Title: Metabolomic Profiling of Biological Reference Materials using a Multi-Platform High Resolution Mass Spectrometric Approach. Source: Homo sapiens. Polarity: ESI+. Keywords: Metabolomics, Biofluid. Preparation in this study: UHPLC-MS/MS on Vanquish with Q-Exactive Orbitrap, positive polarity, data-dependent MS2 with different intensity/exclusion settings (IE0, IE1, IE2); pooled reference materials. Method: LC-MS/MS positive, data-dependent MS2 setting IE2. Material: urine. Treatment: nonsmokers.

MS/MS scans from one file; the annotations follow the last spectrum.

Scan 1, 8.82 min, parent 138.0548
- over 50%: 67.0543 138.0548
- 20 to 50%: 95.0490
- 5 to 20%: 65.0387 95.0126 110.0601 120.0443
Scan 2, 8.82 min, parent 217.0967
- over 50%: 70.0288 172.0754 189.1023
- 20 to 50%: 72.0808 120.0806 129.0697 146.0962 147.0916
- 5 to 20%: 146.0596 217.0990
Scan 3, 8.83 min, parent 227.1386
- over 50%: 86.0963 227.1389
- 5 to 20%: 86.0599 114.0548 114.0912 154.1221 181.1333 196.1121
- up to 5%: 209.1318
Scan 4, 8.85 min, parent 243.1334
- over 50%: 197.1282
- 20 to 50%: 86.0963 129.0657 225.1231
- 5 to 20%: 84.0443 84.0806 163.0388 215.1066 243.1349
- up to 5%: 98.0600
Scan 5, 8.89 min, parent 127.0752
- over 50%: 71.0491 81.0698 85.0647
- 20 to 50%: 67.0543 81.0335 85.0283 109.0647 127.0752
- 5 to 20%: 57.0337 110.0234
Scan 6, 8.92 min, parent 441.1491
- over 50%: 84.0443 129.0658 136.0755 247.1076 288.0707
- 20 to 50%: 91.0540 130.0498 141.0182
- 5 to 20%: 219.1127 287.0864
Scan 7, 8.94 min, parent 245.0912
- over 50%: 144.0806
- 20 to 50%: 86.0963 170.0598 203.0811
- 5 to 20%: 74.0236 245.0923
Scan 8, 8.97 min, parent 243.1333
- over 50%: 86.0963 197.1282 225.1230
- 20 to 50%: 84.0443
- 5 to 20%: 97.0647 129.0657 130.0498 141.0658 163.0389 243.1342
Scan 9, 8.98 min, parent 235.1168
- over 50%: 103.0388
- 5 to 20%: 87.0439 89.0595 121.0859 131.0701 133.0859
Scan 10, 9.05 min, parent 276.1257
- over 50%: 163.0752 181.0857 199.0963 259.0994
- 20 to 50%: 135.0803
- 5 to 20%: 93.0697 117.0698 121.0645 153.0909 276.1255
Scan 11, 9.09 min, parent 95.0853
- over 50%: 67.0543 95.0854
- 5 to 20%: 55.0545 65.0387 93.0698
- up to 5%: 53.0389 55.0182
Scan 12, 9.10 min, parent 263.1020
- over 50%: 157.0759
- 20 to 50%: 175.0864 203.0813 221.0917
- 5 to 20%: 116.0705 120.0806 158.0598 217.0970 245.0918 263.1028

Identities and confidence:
1 (138.0548): Ion formula C7H8NO2+; adduct and structure open.
Fragment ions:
  138.0548 = C7H8NO2+ (precursor)
  120.0443 = C7H6NO+
  110.0601 = C6H8NO+
  95.0490 = C6H7O+
  95.0126 = C5H3O2+
  67.0543 = C5H7+
  65.0387 = C5H5+
2 (217.0967): Ion formula C12H13N2O2+; adduct and structure open.
Fragment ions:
  217.0990 = C12H13N2O2+ (precursor)
  189.1023 = C11H13N2O+
  172.0754 = C11H10NO+
  147.0916 = C9H11N2+
  146.0962 = C10H12N+
  146.0596 = C9H8NO+
  129.0697 = C10H9+
  120.0806 = C8H10N+
  70.0288 = C3H4NO+
3 (227.1386): Ion C11H19N2O3+, likely [M+H]+ of C11H18N2O3; structure open. Class: Carboxylic acids and derivatives.
Fragment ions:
  227.1389 = C11H19N2O3+ (precursor)
  181.1333 = C10H17N2O+
  154.1221 = C9H16NO+
  114.0912 = C6H12NO+
  114.0548 = C5H8NO2+
  86.0963 = C5H12N+
  86.0599 = C4H8NO+
Possible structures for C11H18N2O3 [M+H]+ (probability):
  7% CC(C)CC1NC(=O)C2C(O)CCN2C1=O
  6% cyclo(L-Leu-L-4-Hyp), CC(C)CC1NC(=O)C2CC(O)CN2C1=O
  4% CC(C)CC1N=C(O)C2CCC(O)N2C1=O
  83% none of these
4 (243.1334): Ion C11H19N2O4+, likely [M+H]+ of C11H18N2O4; structure open. Class: Carboxylic acids and derivatives.
Fragment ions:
  243.1349 = C11H19N2O4+ (precursor)
  225.1231 = C11H17N2O3+
  197.1282 = C10H17N2O2+
  129.0657 = C5H9N2O2+
  98.0600 = C5H8NO+
  86.0963 = C5H12N+
  84.0806 = C5H10N+
  84.0443 = C4H6NO+
Possible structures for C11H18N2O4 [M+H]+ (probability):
  5% 3-(5-butan-2-yl-3,6-dioxopiperazin-2-yl)propanoic acid, CCC(C)C1NC(=O)C(CCC(=O)O)NC1=O
  5% PyroglutamylIsoleucine, CCC(C)C(NC(=O)C1CCC(=O)N1)C(=O)O
  5% Pyroglutamylleucine, CC(C)CC(NC(=O)C1CCC(=O)N1)C(=O)O
  85% none of these
5 (127.0752): Ion C7H11O2+, likely [M+H]+ of C7H10O2; structure open.
Fragment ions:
  127.0752 = C7H11O2+ (precursor)
  109.0647 = C7H9O+
  85.0647 = C5H9O+
  85.0283 = C4H5O2+
  81.0698 = C6H9+
  81.0335 = C5H5O+
  71.0491 = C4H7O+
  67.0543 = C5H7+
  57.0337 = C3H5O+
6 (441.1491): Ion C19H25N2O10+, likely [M+H]+ of C19H24N2O10; structure open. Class: Carboxylic acids and derivatives.
Fragment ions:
  288.0707 = C11H14NO8+
  287.0864 = C11H15N2O7+
  247.1076 = C13H15N2O3+
  219.1127 = C12H15N2O2+
  141.0182 = C6H5O4+
  136.0755 = C8H10NO+
  130.0498 = C5H8NO3+
  129.0658 = C5H9N2O2+
  91.0540 = C7H7+
  84.0443 = C4H6NO+
Possible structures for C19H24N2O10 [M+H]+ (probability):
  13% NC(=O)CCC(NC(=O)Cc1ccccc1)C(=O)OC1OC(C(=O)O)C(O)C(O)C1O (in silico)
  87% none of these
7 (245.0912): Ion formula C13H13N2O3+; adduct and structure open.
Fragment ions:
  245.0923 = C13H13N2O3+ (precursor)
  203.0811 = C11H11N2O2+
  170.0598 = C11H8NO+
  144.0806 = C10H10N+
  74.0236 = C2H4NO2+
8 (243.1333): Ion C11H19N2O4+, likely [M+H]+ of C11H18N2O4; structure open. Class: Carboxylic acids and derivatives.
Fragment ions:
  243.1342 = C11H19N2O4+ (precursor)
  225.1230 = C11H17N2O3+
  197.1282 = C10H17N2O2+
  141.0658 = C6H9N2O2+
  130.0498 = C5H8NO3+
  129.0657 = C5H9N2O2+
  97.0647 = C6H9O+
  86.0963 = C5H12N+
  84.0443 = C4H6NO+
Possible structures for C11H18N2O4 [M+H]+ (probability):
  6% 3-(5-butan-2-yl-3,6-dioxopiperazin-2-yl)propanoic acid, CCC(C)C1NC(=O)C(CCC(=O)O)NC1=O
  6% PyroglutamylIsoleucine, CCC(C)C(NC(=O)C1CCC(=O)N1)C(=O)O
  5% Pyroglutamylleucine, CC(C)CC(NC(=O)C1CCC(=O)N1)C(=O)O
  83% none of these
9 (235.1168): Ion C10H19O6+, likely [M+H]+ of C10H18O6; structure open.
Fragment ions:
  133.0859 = C6H13O3+
  131.0701 = C6H11O3+
  121.0859 = C5H13O3+
  103.0388 = C4H7O3+
  89.0595 = C4H9O2+
  87.0439 = C4H7O2+
Possible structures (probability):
  12% O=C1COCCOCCOCCOCCO1 as [M+H]+ (in silico)
  5% O=C(CO)OCCOCCOCCOCCO as [M+H-H2O]+
  83% none of these
10 (276.1257): Ion C12H22NO4S+, likely [M+NH4]+ of C12H18O4S; structure open.
Fragment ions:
  276.1255 = C12H22NO4S+ (precursor)
  259.0994 = C12H19O4S+
  199.0963 = C10H15O4+
  181.0857 = C10H13O3+
  163.0752 = C10H11O2+
  153.0909 = C9H13O2+
  135.0803 = C9H11O+
  121.0645 = C8H9O+
  117.0698 = C9H9+
  93.0697 = C7H9+
11 (95.0853): Ion formula C7H11+; adduct and structure open.
Fragment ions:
  95.0854 = C7H11+ (precursor)
  67.0543 = C5H7+
  65.0387 = C5H5+
  55.0545 = C4H7+
  53.0389 = C4H5+
12 (263.1020): Ion C13H15N2O4+, likely [M+H]+ of C13H14N2O4; structure open. Class: Indoles and derivatives.
Fragment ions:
  263.1028 = C13H15N2O4+ (precursor)
  245.0918 = C13H13N2O3+
  221.0917 = C11H13N2O3+
  217.0970 = C12H13N2O2+
  203.0813 = C11H11N2O2+
  175.0864 = C10H11N2O+
  158.0598 = C10H8NO+
  157.0759 = C10H9N2+
  120.0806 = C8H10N+
  116.0705 = C5H10NO2+
Possible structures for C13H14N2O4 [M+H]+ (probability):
  40% CC(=O)N1C(C(=O)O)CC2(O)c3ccccc3NC12
  16% 2-acetamido-3-(2-oxo-1,3-dihydroindol-3-yl)propanoic acid, CC(=O)NC(CC1C(=O)Nc2ccccc21)C(=O)O
  44% none of these
